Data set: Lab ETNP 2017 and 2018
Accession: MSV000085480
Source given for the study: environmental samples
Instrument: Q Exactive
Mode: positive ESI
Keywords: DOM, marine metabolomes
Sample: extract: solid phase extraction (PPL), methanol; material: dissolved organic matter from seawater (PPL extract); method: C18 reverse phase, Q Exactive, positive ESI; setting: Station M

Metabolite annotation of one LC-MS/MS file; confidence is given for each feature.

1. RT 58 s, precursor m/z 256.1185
- 256.1183:100 C12H18NO5+ precursor
- 178.0866:83 C10H12NO2+ (loss of C2H6O3)
- 238.1074:58 C12H16NO4+ (loss of H2O)
- 192.1021:55 C11H14NO2+ (loss of CH2O2 + H2O)
- 164.0707:41 C9H10NO2+ (loss of C3H8O3)
- 224.0920:21 C11H14NO4+ (loss of CH4O)
- 232.9288:21
- 160.0756:17 C10H10NO+ (loss of C2H8O4)
- 168.0658:16 C8H10NO3+ (loss of C4H8O2)
- 238.1432:15
- 206.0820:14 C11H12NO3+ (loss of CH6O2)
- 250.9394:13
- 220.0974:11 C12H14NO3+ (loss of 2 H2O)
- 204.9334:9
Assignment: The ion is C12H18NO5+. Confidence 1.00.

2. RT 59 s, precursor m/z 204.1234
- 204.1234:100 C9H18NO4+ precursor
- 95.0493:75 C6H7O+
- 154.0865:66 C8H12NO2+ (loss of CH6O2)
- 168.1022:54 C9H14NO2+ (loss of 2 H2O)
- 128.0708:44 C6H10NO2+ (loss of C3H8O2)
- 97.0650:40 C6H9O+
- 186.1129:39 C9H16NO3+ (loss of H2O)
- 110.0602:37 C6H8NO+ (loss of C3H10O3)
- 115.0756:36 C6H11O2+ (loss of C3H7NO2)
- 172.0969:34 C8H14NO3+ (loss of CH4O)
- 169.0863:33 C9H13O3+ (loss of H2O + NH3)
- 142.0866:32 C7H12NO2+ (loss of C2H6O2)
- 111.0443:32 C6H7O2+ (loss of C3H11NO2)
- 89.0599:30 C4H9O2+
Assignment: The ion is C9H18NO4+. Confidence 1.00.

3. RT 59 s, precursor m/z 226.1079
- 148.0759:100 C9H10NO+ (loss of C2H6O3)
- 176.0710:82 C10H10NO2+ (loss of CH6O2)
- 226.1076:66 C11H16NO4+ precursor
- 194.0816:48 C10H12NO3+ (loss of CH4O)
- 190.0865:48 C11H12NO2+ (loss of 2 H2O)
- 208.0970:22 C11H14NO3+ (loss of H2O)
- 162.0074:12
- 134.0601:8 C8H8NO+ (loss of C3H8O3)
- 162.0914:8 C10H12NO+ (loss of CH2O2 + H2O)
- 84.9599:7
- 159.0655:6 C7H11O4+ (loss of C4H5N)
- 208.1318:5
- 175.0632:5
- 85.0285:5 C4H5O2+
Assignment: The ion is C11H16NO4+. Confidence 1.00.

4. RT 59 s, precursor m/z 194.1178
- 194.1177:100 C11H16NO2+ precursor
- 135.0443:44 C8H7O2+ (loss of C3H9N)
- 176.0707:6
- 107.0493:3 C7H7O+ (loss of C4H9NO)
- 176.1064:3 C11H14NO+ (loss of H2O)
- 147.0638:2
- 170.9733:2
- 148.0757:2
- 166.0868:1
- 134.0602:1
- 136.0757:1
- 152.0710:1
Assignment: The ion is C11H16NO2+. Confidence 1.00.

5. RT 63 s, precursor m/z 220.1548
- 220.1546:100 C10H22NO4+ precursor
- 188.1286:26 C9H18NO3+ (loss of CH4O)
- 113.0600:22 C6H9O2+
- 112.0760:18 C6H10NO+
- 99.0443:15 C5H7O2+
- 85.0286:12 C4H5O2+
- 126.0915:10 C7H12NO+ (loss of C3H10O3)
- 156.1019:9 C8H14NO2+ (loss of C2H8O2)
- 142.0868:9 C7H12NO2+ (loss of C3H10O2)
- 170.0819:8
- 110.0604:8 C6H8NO+
- 128.0709:8
- 88.0759:7 C4H10NO+
- 160.0972:7 C7H14NO3+ (loss of C3H8O)
Assignment: Best ion formula, uncertain: C10H22NO4+. Confidence 0.75.

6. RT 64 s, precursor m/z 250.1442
- 250.1448:100 C14H20NO3+ precursor
- 232.1345:3 C14H18NO2+ (loss of H2O)
- 232.0984:3
- 146.0813:2 C6H12NO3+
- 204.1031:2 C12H14NO2+ (loss of C2H6O)
- 206.1184:2 C12H16NO2+ (loss of C2H4O)
- 100.0760:2 C5H10NO+
- 204.1385:2 C13H18NO+ (loss of CH2O2)
- 218.0819:1
- 113.0603:1 C6H9O2+
- 233.1299:1
- 110.0607:1 C6H8NO+
- 176.0703:1 C10H10NO2+ (loss of C4H10O)
- 111.0444:1 C6H7O2+
Assignment: The ion is C14H20NO3+. Confidence 0.98.

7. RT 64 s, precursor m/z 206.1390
- 118.0865:100 C5H12NO2+ (loss of C4H8O2)
- 206.1390:75 C9H20NO4+ precursor
- 99.0443:37 C5H7O2+
- 174.1130:21 C8H16NO3+ (loss of CH4O)
- 98.0602:20 C5H8NO+
- 97.0651:17 C6H9O+
- 112.0759:12 C6H10NO+ (loss of C3H10O3)
- 100.0759:10 C5H10NO+
- 142.0865:8 C7H12NO2+ (loss of C2H8O2)
- 128.0707:8 C6H10NO2+ (loss of C3H10O2)
- 132.1022:8 C6H14NO2+ (loss of C3H6O2)
- 88.0759:7 C4H10NO+
- 124.0758:6 C7H10NO+ (loss of C2H10O3)
- 113.0598:6 C6H9O2+ (loss of C3H11NO2)
Assignment: The ion is C9H20NO4+. Confidence 0.98.

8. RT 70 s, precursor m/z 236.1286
- 236.1279:100 C13H18NO3+ precursor
- 172.0973:10 C8H14NO3+ (loss of C5H4)
- 218.1182:6 C13H16NO2+ (loss of H2O)
- 113.0598:5 C6H9O2+
- 204.1231:5
- 97.0286:5 C5H5O2+
- 187.0598:3
- 86.0601:3 C4H8NO+
- 127.0752:3 C7H11O2+
- 99.0440:3 C5H7O2+
- 230.9566:3
- 218.1541:2
- 83.0493:2 C5H7O+
- 162.0911:2 C10H12NO+ (loss of C3H6O2)
Assignment: The ion is C13H18NO3+. Confidence 0.97.

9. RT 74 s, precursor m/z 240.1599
- 240.1601:100 C13H22NO3+ precursor
- 222.1487:6 C13H20NO2+ (loss of H2O)
- 222.1112:5
- 194.1180:4 C11H16NO2+ (loss of C2H6O)
- 222.0767:3
- 180.1030:3 C10H14NO2+ (loss of C3H8O)
- 162.0552:3
- 162.0918:2 C10H12NO+ (loss of C3H10O2)
- 166.0865:2 C9H12NO2+ (loss of C4H10O)
- 208.0972:2
- 212.1768:2
- 208.1341:2 C12H18NO2+ (loss of CH4O)
- 148.0759:2
- 136.0762:2 C8H10NO+
Assignment: The ion is C13H22NO3+. Confidence 0.90.

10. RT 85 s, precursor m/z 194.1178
- 194.1177:100 C11H16NO2+ precursor
- 135.0443:10 C8H7O2+ (loss of C3H9N)
- 121.0890:5 C8H11N+•
- 176.1070:2 C11H14NO+ (loss of H2O)
- 170.9729:2
- 162.0914:2 C10H12NO+ (loss of CH4O)
- 176.0707:2
- 142.9785:1
- 134.0965:1 C9H12N+ (loss of C2H4O2)
- 120.0812:1 C8H10N+ (loss of C3H6O2)
- 148.0757:1 C9H10NO+ (loss of C2H6O)
- 107.0493:1 C7H7O+ (loss of C4H9NO)
- 134.0600:1 C8H8NO+ (loss of C3H8O)
- 170.9589:1
Assignment: Likely formula C11H15NO2 ([M+H]+, ion C11H16NO2+). Confidence 0.71.

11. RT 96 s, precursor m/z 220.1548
- 113.0599:100 C6H9O2+
- 220.1541:69 C10H22NO4+ precursor
- 188.1286:16 C9H18NO3+ (loss of CH4O)
- 116.1072:16 C6H14NO+
- 117.0548:15 C5H9O3+
- 114.0914:12 C6H12NO+
- 112.0758:11 C6H10NO+
- 81.0339:10 C5H5O+
- 129.0912:9 C7H13O2+ (loss of C3H9NO2)
- 126.0917:9 C7H12NO+ (loss of C3H10O3)
- 132.1022:7 C6H14NO2+ (loss of C4H8O2)
- 97.0650:7 C6H9O+
- 85.0651:7 C5H9O+
- 158.1178:6 C8H16NO2+ (loss of C2H6O2)
Assignment: The ion is C10H22NO4+. Confidence 0.97.

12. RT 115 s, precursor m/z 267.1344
- 267.1355:100 C13H19N2O4+ precursor
- 249.1242:14 C13H17N2O3+ (loss of H2O)
- 235.1086:6 C12H15N2O3+ (loss of CH4O)
- 207.1136:5 C11H15N2O2+ (loss of C2H4O2)
- 208.0979:4 C11H14NO3+ (loss of C2H5NO)
- 250.1080:4 C13H16NO4+ (loss of NH3)
- 217.0978:4 C12H13N2O2+ (loss of CH6O2)
- 249.0898:3
- 161.0970:3 C11H13O+
- 190.0862:3 C11H12NO2+ (loss of C2H7NO2)
- 249.1623:2
- 189.0902:2
- 175.1118:2 C12H15O+ (loss of CH4N2O3)
- 121.0650:2 C8H9O+
Assignment: Best ion formula, uncertain: C13H19N2O4+. Confidence 0.81.

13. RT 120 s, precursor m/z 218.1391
- 88.0759:100 C4H10NO+
- 109.0650:27 C7H9O+
- 95.0493:14 C6H7O+
- 183.1019:8 C10H15O3+ (loss of H2O + NH3)
- 169.0863:4
- 168.1022:3
- 144.1024:3
- 98.0603:3
- 172.1333:3
Assignment: The ion is C10H20NO4+. Confidence 1.00.

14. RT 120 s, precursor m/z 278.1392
- 278.1405:100 C15H20NO4+ precursor
- 246.1128:16 C14H16NO3+ (loss of CH4O)
- 260.1266:5
- 200.1072:4 C13H14NO+ (loss of C2H6O3)
- 116.0706:4 C5H10NO2+
- 196.0967:4 C10H14NO3+ (loss of C5H6O)
- 218.1186:3 C13H16NO2+ (loss of C2H4O2)
- 100.0758:3 C5H10NO+
- 246.1338:2
- 232.1336:2 C14H18NO2+ (loss of CH2O2)
- 250.1076:2 C13H16NO4+ (loss of C2H4)
- 136.1000:2
- 232.0993:2
- 111.0444:2 C6H7O2+
Assignment: The ion is C15H20NO4+. Confidence 0.98.

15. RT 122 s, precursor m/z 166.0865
- 166.0865:100 C9H12NO2+ precursor
- 151.0631:12 C8H9NO2+•
- 148.0757:6 C9H10NO+ (loss of H2O)
- 123.0680:4 C7H9NO+•
- 138.0549:4 C7H8NO2+ (loss of C2H4)
- 148.1125:4
- 120.0449:4 C7H6NO+ (loss of C2H6O)
- 122.0601:4 C7H8NO+ (loss of C2H4O)
- 138.0914:3 C8H12NO+ (loss of CO)
- 134.0602:3 C8H8NO+ (loss of CH4O)
- 120.0808:3 C8H10N+ (loss of CH2O2)
- 124.0758:2 C7H10NO+ (loss of C2H2O)
- 124.1123:2
- 102.0223:2
Assignment: The ion is C9H12NO2+. Confidence 1.00.

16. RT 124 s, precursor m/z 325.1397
- 325.1407:100 C15H21N2O6+ precursor
- 307.1301:26 C15H19N2O5+ (loss of H2O)
- 293.1139:9 C14H17N2O5+ (loss of CH4O)
- 307.0927:8
- 307.1660:8
- 308.1117:8
- 279.1331:7
- 289.1178:7 C15H17N2O4+ (loss of 2 H2O)
- 262.1083:6 C14H16NO4+ (loss of CH5NO2)
- 265.1189:5 C13H17N2O4+ (loss of C2H4O2)
- 261.1213:5
- 235.1089:5 C12H15N2O3+ (loss of C3H6O3)
- 275.1017:5
- 280.1196:4
Assignment: The ion is C15H21N2O6+. Confidence 0.93.
Candidates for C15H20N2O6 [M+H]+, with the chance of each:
NC(CCCCNC1=CC(=O)C(=O)C=C1CCC(=O)O)C(=O)O (4%)
CC(C)CC(N=CC=C1C=C(C(=O)O)NC(C(=O)O)C1)C(=O)O (4%)
COC1=C(O)C(=O)C(C)C(CC=C(C)CCC(=O)N=O)C1N=O (3%)
not listed (89%)

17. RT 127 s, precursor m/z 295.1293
- 295.1308:100 C14H19N2O5+ precursor
- 277.1189:21 C14H17N2O4+ (loss of H2O)
- 138.0915:10 C8H12NO+
- 277.1547:8
- 235.1092:6
- 249.1244:6 C13H17N2O3+ (loss of CH2O2)
- 278.1051:5
- 263.1398:5
- 278.1412:4
- 263.1046:4
- 251.1397:4 C13H19N2O3+ (loss of CO2)
- 250.1086:4 C13H16NO4+ (loss of CH3NO)
- 234.1139:4
- 204.1029:4 C12H14NO2+ (loss of C2H5NO3)
Assignment: The ion is C14H19N2O5+. Confidence 0.98.

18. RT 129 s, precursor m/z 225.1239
- 225.1240:100 C11H17N2O3+ precursor
- 165.1027:89 C9H13N2O+ (loss of C2H4O2)
- 193.0971:21 C10H13N2O2+ (loss of CH4O)
- 207.1146:6
- 208.0974:4 C11H14NO3+ (loss of NH3)
- 165.0184:4
- 110.0840:3
- 98.9842:3
- 152.0703:2
- 165.0547:2
- 124.0757:2
- 125.0596:2
- 151.0756:2
- 95.0497:2
Assignment: Likely formula C11H16N2O3 ([M+H]+, ion C11H17N2O3+). Confidence 0.83.

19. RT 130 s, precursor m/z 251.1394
- 251.1408:100 C13H19N2O3+ precursor
- 146.0604:67 C9H8NO+
- 233.1292:20 C13H17N2O2+ (loss of H2O)
- 88.0396:16 C3H6NO2+
- 219.1137:9 C12H15N2O2+ (loss of CH4O)
- 234.1122:6 C13H16NO3+ (loss of NH3)
- 206.1186:6 C12H16NO2+ (loss of CH3NO)
- 233.0947:6
- 151.0869:5 C8H11N2O+
- 188.1073:4 C12H14NO+ (loss of CH5NO2)
- 210.0743:4
- 205.1341:4 C12H17N2O+ (loss of CH2O2)
- 174.0918:3 C11H12NO+ (loss of C2H7NO2)
- 219.0778:3
Assignment: The ion is C13H19N2O3+. Confidence 1.00.

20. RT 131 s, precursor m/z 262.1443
- 262.1449:100 C15H20NO3+ precursor
- 244.1338:3 C15H18NO2+ (loss of H2O)
- 118.0501:2 C4H8NO3+
- 213.0766:2
- 90.9769:2
- 132.0658:2 C5H10NO3+
- 202.1238:2 C13H16NO+ (loss of C2H4O2)
- 132.1022:2 C6H14NO2+
- 216.1024:2 C13H14NO2+ (loss of C2H6O)
- 104.0707:1 C4H10NO2+
- 170.0451:1
- 227.0920:1
- 216.1400:1
- 202.0866:1 C12H12NO2+ (loss of C3H8O)
Assignment: The ion is C15H20NO3+. Confidence 0.97.

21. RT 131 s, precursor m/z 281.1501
- 281.1502:100 C14H21N2O4+ precursor
- 263.1387:19 C14H19N2O3+ (loss of H2O)
- 245.1294:18 C14H17N2O2+ (loss of 2 H2O)
- 264.1230:5 C14H18NO4+ (loss of NH3)
- 263.1025:3
- 249.1250:2
- 124.0758:2 C7H10NO+
- 235.1074:2 C12H15N2O3+ (loss of C2H6O)
- 221.1283:2 C12H17N2O2+ (loss of C2H4O2)
- 207.1129:2 C11H15N2O2+ (loss of C3H6O2)
- 221.0919:2 C11H13N2O3+ (loss of C3H8O)
- 246.1128:1 C14H16NO3+ (loss of H2O + NH3)
- 235.1438:1 C13H19N2O2+ (loss of CH2O2)
- 176.1068:1 C11H14NO+
Assignment: The ion is C14H21N2O4+. Confidence 0.99.

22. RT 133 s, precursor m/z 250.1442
- 250.1447:100 C14H20NO3+ precursor
- 232.1333:6 C14H18NO2+ (loss of H2O)
- 232.0966:4
- 113.0600:4 C6H9O2+
- 190.0847:3
- 218.0791:3
- 176.1069:3 C11H14NO+ (loss of C3H6O2)
- 190.1231:2 C12H16NO+ (loss of C2H4O2)
- 204.1029:2 C12H14NO2+ (loss of C2H6O)
- 176.0709:2 C10H10NO2+ (loss of C4H10O)
- 233.1017:2
- 218.1181:2 C13H16NO2+ (loss of CH4O)
- 204.1390:2 C13H18NO+ (loss of CH2O2)
- 219.0768:2
Assignment: The ion is C14H20NO3+. Confidence 0.98.

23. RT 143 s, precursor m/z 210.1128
- 178.0866:100 C10H12NO2+ (loss of CH4O)
- 210.1128:59 C11H16NO3+ precursor
- 136.0760:33 C8H10NO+ (loss of C3H6O2)
- 150.0917:11 C9H12NO+ (loss of C2H4O2)
- 192.1018:6 C11H14NO2+ (loss of H2O)
- 150.0550:3
- 178.0539:3
- 164.1068:2
Assignment: Likely formula C11H15NO3 ([M+H]+, ion C11H16NO3+). Confidence 0.82.

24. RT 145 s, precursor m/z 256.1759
- 89.0600:100 C4H9O2+
- 133.0862:66 C6H13O3+
- 239.1495:66 C10H23O6+ (loss of NH3)
- 177.1125:9 C8H17O4+ (loss of C2H9NO2)
- 151.0968:5 C6H15O4+
- 195.1230:4 C8H19O5+ (loss of C2H7NO)
- 107.0705:3
Assignment: Best structure, with high confidence: pentaethylene glycol, OCCOCCOCCOCCOCCO (C10H22O6, [M+NH4]+). Class: Organooxygen compounds. Confidence 0.91.
Candidates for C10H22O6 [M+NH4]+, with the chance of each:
pentaethylene glycol, OCCOCCOCCOCCOCCO (91%)
not listed (9%)

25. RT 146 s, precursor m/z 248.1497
- 104.0708:100
- 181.0863:69 C10H13O3+ (loss of CH9NO2)
- 121.0650:25 C8H9O+
- 98.0965:12
- 213.1126:11 C11H17O4+ (loss of H2O + NH3)
- 149.0600:7 C9H9O2+ (loss of C2H13NO3)
- 156.0660:6
- 230.1390:5 C11H20NO4+ (loss of H2O)
- 87.0442:3
- 113.0599:2
- 167.0705:2
- 230.1182:2
- 118.0864:2
- 139.0756:2
Assignment: The ion is C11H22NO5+. Confidence 0.99.

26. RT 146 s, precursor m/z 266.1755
- 266.1759:100 C15H24NO3+ precursor
- 248.1652:4 C15H22NO2+ (loss of H2O)
- 248.1275:3
- 248.0910:3
- 234.1136:3
- 206.1187:2 C12H16NO2+ (loss of C3H8O)
- 234.0770:2
- 139.0394:2 C7H7O3+
- 220.1344:1 C13H18NO2+ (loss of C2H6O)
- 220.0973:1
- 111.0444:1 C6H7O2+
- 249.1232:1
- 171.0653:1
- 192.1020:1 C11H14NO2+ (loss of C4H10O)
Assignment: The ion is C15H24NO3+. Confidence 0.99.

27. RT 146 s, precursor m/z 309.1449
- 309.1464:100 C15H21N2O5+ precursor
- 291.1347:18 C15H19N2O4+ (loss of H2O)
- 277.1195:9 C14H17N2O4+ (loss of CH4O)
- 291.0992:8
- 263.1389:6 C14H19N2O3+ (loss of CH2O2)
- 292.1173:5 C15H18NO5+ (loss of NH3)
- 124.0871:4
- 249.1255:4
- 264.1229:4 C14H18NO4+ (loss of CH3NO)
- 259.1091:3 C14H15N2O3+ (loss of CH6O2)
- 273.1224:3
- 263.1023:3 C13H15N2O4+ (loss of C2H6O)
- 277.0836:3
- 124.0760:2 C7H10NO+
Assignment: The ion is C15H21N2O5+. Confidence 1.00.

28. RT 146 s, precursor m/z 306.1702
- 306.1715:100 C17H24NO4+ precursor
- 118.0865:3 C5H12NO2+
- 288.1639:3
- 288.1276:3
- 116.0709:2 C5H10NO2+
- 246.1135:2 C14H16NO3+ (loss of C3H8O)
- 274.1095:2
- 289.1207:1
- 110.0602:1 C6H8NO+
- 96.0809:1 C6H10N+
- 256.0968:1
- 228.1033:1 C14H14NO2+ (loss of C3H10O2)
- 260.1298:1
- 232.0964:1 C13H14NO3+ (loss of C4H10O)
Assignment: The ion is C17H24NO4+. Confidence 0.95.

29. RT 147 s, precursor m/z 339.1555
- 339.1575:100 C16H23N2O6+ precursor
- 321.1454:15 C16H21N2O5+ (loss of H2O)
- 321.1082:12
- 307.1299:9 C15H19N2O5+ (loss of CH4O)
- 322.1335:7
- 293.1132:7 C14H17N2O5+ (loss of C2H6O)
- 279.1338:6 C14H19N2O4+ (loss of C2H4O2)
- 321.1823:5
- 307.0936:5
- 293.1502:5 C15H21N2O4+ (loss of CH2O2)
- 289.1182:4 C15H17N2O4+ (loss of CH6O2)
- 122.0605:4 C7H8NO+
- 261.1239:4 C14H17N2O3+ (loss of C2H6O3)
- 303.1332:4
Assignment: The ion is C16H23N2O6+. This ion alone may not settle the call. Confidence 0.98.

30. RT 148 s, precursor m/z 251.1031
- 146.0603:100 C9H8NO+
- 88.0395:22 C3H6NO2+
- 251.1037:15 C12H15N2O4+ precursor
- 233.1303:4
- 215.0821:4 C12H11N2O2+ (loss of 2 H2O)
- 233.0940:4
- 219.1136:3
- 206.1185:3
- 178.1227:2
Assignment: The ion is C12H15N2O4+. Confidence 1.00.

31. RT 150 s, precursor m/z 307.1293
- 307.1305:100 C15H19N2O5+ precursor
- 289.1193:15 C15H17N2O4+ (loss of H2O)
- 275.1037:9 C14H15N2O4+ (loss of CH4O)
- 289.1537:6
- 247.1093:6
- 261.1225:5
- 275.1396:4
- 122.0602:3 C7H8NO+
- 262.1083:3 C14H16NO4+ (loss of CH3NO)
- 263.1394:3 C14H19N2O3+ (loss of CO2)
- 157.1014:3 C12H13+
- 290.1022:3 C15H16NO5+ (loss of NH3)
- 245.1295:2 C14H17N2O2+ (loss of CH2O3)
- 110.0602:2 C6H8NO+
Assignment: The ion is C15H19N2O5+. Confidence 0.99.

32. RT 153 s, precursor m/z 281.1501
- 281.1510:100 C14H21N2O4+ precursor
- 263.1397:17 C14H19N2O3+ (loss of H2O)
- 245.1293:14 C14H17N2O2+ (loss of 2 H2O)
- 249.1232:4 C13H17N2O3+ (loss of CH4O)
- 264.1220:3
- 263.1039:3
- 176.1070:3 C11H14NO+
- 221.1297:2 C12H17N2O2+ (loss of C2H4O2)
- 192.1025:2 C11H14NO2+ (loss of C3H7NO2)
- 249.0879:2
- 124.0762:2 C7H10NO+
- 178.0867:2 C10H12NO2+
- 221.0929:2 C11H13N2O3+ (loss of C3H8O)
- 110.0601:2 C6H8NO+
Assignment: Likely formula C14H20N2O4 ([M+H]+, ion C14H21N2O4+). Confidence 0.81.

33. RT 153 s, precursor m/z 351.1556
- 351.1570:100 C17H23N2O6+ precursor
- 333.1452:17 C17H21N2O5+ (loss of H2O)
- 319.1303:13 C16H19N2O5+ (loss of CH4O)
- 333.1072:9
- 301.1183:6 C16H17N2O4+ (loss of CH6O2)
- 305.1133:6 C15H17N2O5+ (loss of C2H6O)
- 291.1353:6 C15H19N2O4+ (loss of C2H4O2)
- 333.1825:5
- 273.1236:4 C15H17N2O3+ (loss of C2H6O3)
- 334.1357:4
- 305.1496:4 C16H21N2O4+ (loss of CH2O2)
- 319.0941:4
- 291.0997:3
- 315.1326:2
Assignment: The ion is C17H23N2O6+. Confidence 0.97.
